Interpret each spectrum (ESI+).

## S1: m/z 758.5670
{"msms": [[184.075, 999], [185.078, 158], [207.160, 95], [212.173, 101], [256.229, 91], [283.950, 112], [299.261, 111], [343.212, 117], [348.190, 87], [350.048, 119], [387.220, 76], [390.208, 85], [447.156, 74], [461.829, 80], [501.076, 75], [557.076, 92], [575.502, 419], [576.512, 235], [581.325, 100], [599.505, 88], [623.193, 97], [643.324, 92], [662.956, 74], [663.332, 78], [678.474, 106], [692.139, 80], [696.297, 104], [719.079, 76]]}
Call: Ion C42H81NO8P+, likely [M+H]+ of C42H80NO8P; structure open. Class: Glycerophospholipids. Elutes at 418 s.

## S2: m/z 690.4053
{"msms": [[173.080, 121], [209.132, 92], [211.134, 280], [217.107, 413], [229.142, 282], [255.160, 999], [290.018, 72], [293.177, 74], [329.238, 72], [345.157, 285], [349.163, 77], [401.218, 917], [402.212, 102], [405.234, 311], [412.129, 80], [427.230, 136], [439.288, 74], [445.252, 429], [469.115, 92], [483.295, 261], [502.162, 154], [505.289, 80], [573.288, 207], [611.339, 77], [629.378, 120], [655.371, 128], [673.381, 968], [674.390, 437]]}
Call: Composition C34H60NO13+; not identified further. Elutes at 428 s.

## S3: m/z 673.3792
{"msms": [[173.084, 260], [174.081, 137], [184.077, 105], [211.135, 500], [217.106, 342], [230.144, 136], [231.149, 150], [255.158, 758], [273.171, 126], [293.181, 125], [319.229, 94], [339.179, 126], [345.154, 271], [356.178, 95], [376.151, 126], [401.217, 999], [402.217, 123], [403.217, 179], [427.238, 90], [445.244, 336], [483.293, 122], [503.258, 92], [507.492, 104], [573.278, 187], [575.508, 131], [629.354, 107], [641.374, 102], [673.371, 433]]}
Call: Composition C34H57O13+; not identified further. This ion alone may not settle the call. Elutes at 428 s.

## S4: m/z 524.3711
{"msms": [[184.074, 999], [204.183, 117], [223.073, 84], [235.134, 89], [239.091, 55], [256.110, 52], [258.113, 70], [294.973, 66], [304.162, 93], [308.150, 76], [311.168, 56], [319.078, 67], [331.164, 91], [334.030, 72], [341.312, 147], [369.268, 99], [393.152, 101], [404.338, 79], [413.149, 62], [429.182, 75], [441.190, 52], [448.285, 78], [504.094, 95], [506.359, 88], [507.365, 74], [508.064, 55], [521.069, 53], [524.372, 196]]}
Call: Composition C26H55NO7P+; not identified further. Class: Glycerophospholipids. Elutes at 430 s.

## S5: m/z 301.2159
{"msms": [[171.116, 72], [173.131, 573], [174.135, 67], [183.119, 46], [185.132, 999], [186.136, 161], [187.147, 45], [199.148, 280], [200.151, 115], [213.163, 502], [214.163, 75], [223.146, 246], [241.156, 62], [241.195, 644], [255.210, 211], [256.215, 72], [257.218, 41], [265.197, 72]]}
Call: Ion C20H29O2+, likely [M+H]+ of C20H28O2; structure open. Elutes at 433 s.
Chance of each structure for C20H28O2 [M+H]+: dehydroabietic acid, CC(C)c1ccc2c(c1)CCC1C(C)(C(=O)O)CCCC21C 12% | CC(C)c1ccc2c(c1)CC(O)C1C(C)(C=O)CCCC21C 4% | CC(C)c1ccc2c(c1)CCC1C2(C)CCC(O)C1(C)C=O 4% | not listed 80%

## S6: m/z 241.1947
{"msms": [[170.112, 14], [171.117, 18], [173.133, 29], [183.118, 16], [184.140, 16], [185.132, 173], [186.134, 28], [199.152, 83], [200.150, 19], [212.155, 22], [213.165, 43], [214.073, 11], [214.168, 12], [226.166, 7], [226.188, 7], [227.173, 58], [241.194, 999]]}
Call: Composition C18H25+; not identified further. Elutes at 435 s.

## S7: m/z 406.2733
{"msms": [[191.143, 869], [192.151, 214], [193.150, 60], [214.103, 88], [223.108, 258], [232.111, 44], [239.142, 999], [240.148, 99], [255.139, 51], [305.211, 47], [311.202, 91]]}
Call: Ion C27H36NO2+, likely [M+NH4]+ of C27H32O2; structure open. Class: Benzene and substituted derivatives. Elutes at 443 s.

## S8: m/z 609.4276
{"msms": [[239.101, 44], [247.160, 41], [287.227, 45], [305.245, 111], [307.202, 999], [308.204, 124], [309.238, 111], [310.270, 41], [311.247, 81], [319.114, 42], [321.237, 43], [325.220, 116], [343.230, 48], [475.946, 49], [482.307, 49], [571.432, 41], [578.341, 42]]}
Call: Composition C40H58NaO3+; not identified further. This ion alone may not settle the call. Elutes at 468 s.

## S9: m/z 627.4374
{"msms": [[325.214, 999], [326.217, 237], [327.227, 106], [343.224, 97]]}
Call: Composition C40H60NaO4+; not identified further. Class: Prenol lipids. Elutes at 471 s.

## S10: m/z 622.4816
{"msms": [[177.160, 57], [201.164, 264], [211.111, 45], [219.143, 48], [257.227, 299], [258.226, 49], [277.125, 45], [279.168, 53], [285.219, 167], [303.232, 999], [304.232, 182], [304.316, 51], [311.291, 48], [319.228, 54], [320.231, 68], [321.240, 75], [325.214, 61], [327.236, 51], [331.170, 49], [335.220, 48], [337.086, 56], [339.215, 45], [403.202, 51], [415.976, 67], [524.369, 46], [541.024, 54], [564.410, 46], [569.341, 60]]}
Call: Composition C40H64NO4+; not identified further. Elutes at 471 s.

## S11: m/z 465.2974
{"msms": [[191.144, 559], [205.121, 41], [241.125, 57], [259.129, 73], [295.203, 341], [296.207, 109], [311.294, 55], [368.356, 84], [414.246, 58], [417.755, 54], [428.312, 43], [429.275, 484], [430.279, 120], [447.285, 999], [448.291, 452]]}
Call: Composition C28H42NaO4+; not identified further. This ion alone may not settle the call. Elutes at 490 s.

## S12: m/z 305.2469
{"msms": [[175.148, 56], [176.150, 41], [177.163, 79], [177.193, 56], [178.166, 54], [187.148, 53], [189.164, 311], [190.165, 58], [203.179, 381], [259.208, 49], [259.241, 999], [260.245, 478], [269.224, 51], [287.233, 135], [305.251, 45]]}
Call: Ion C20H33O2+, likely [M+H]+ of C20H32O2; structure open. Elutes at 493 s.
Chance of each structure for C20H32O2 [M+H]+: 8(14)-Abietenic acid, CC(C)C1C=C2CCC3C(C)(C(=O)O)CCCC3(C)C2CC1 31% | Dihydroisopimaric acid, CCC1(C)CCC2C(=CCC3C(C)(C(=O)O)CCCC23C)C1 9% | C=CC(C)CCC1(C)C(C)CCC2C3(C)CCCC21OC3=O 3% | not listed 57%

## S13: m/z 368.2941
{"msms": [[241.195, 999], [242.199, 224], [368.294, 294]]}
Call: Composition C25H38NO+; not identified further. Elutes at 518 s.

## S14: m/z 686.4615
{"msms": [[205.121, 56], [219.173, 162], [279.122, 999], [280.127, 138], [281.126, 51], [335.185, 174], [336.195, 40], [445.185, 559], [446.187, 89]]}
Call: Ion C40H64NO8+, likely [M+NH4]+ of C40H60O8; structure open. Class: Benzene and substituted derivatives. Elutes at 534 s.
Chance of each structure for C40H60O8 [M+NH4]+: CC(COC=O)(COC(=O)CCc1cc(C(C)(C)C)c(O)c(C(C)(C)C)c1)COC(=O)CCc1cc(C(C)(C)C)c(O)c(C(C)(C)C)c1 8% | CC(C)(C)c1cc(CCC(=O)OCC2(COC(=O)CCc3cc(C(C)(C)C)c(O)c(C(C)(C)C)c3)COCOC2)cc(C(C)(C)C)c1O (in silico) 4% | not listed 88%

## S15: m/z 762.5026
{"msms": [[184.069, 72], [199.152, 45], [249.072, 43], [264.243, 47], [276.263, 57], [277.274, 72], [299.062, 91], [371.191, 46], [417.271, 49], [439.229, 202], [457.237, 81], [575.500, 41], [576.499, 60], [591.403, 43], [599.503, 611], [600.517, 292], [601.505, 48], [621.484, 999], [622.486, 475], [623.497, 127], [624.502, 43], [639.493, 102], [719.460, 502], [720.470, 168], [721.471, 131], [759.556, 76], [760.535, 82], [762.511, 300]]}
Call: Composition C41H74NNaO8P+; not identified further. Class: Glycerophospholipids. Elutes at 611 s.

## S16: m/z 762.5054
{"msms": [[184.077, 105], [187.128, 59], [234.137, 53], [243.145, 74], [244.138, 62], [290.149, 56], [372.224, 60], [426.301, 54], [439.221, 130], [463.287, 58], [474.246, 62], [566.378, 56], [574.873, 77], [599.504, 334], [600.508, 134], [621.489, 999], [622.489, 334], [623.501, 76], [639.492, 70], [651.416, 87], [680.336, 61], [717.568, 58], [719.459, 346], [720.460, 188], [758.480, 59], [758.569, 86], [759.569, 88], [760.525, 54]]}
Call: Composition C41H74NNaO8P+; not identified further. Class: Glycerophospholipids. This ion alone may not settle the call. Elutes at 640 s.

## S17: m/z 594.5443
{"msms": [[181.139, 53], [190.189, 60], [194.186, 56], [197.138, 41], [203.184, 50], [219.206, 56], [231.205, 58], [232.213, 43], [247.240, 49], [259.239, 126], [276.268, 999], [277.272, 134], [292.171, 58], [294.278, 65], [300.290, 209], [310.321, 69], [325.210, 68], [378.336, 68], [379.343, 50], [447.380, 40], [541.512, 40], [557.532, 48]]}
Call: Composition C37H72NO4+; not identified further. Elutes at 657 s.

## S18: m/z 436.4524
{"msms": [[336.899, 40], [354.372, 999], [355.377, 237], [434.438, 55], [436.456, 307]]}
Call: Composition C29H58NO+; not identified further. Elutes at 669 s.

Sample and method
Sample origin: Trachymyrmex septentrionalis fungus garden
Acquired on: maXis
Extract: dichloromethane/methanol
Method: C18 reversed phase, ESI, maXis Q-TOF
Material: fungus garden
Dataset: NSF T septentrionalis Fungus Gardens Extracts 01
